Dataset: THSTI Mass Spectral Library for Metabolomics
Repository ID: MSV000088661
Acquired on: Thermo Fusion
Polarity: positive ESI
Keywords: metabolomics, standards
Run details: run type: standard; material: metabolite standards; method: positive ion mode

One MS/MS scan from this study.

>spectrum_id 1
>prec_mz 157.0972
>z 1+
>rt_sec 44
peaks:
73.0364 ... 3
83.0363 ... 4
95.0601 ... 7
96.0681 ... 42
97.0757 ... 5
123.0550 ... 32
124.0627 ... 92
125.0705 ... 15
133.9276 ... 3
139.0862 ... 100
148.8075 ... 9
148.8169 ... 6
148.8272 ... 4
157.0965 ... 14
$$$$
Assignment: Ion C7H13N2O2+, likely [M+H]+ of C7H12N2O2; structure open. (p = 0.75).
Annotated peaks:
- 157.0965: precursor
- 139.0862: C7H11N2O+ loss of H2O
- 125.0705: C6H9N2O+ loss of CH4O
- 124.0627: C6H8N2O+•
- 123.0550: C6H7N2O+ loss of CH6O
- 97.0757: C5H9N2+ loss of C2H4O2
- 95.0601: C5H7N2+ loss of C2H6O2
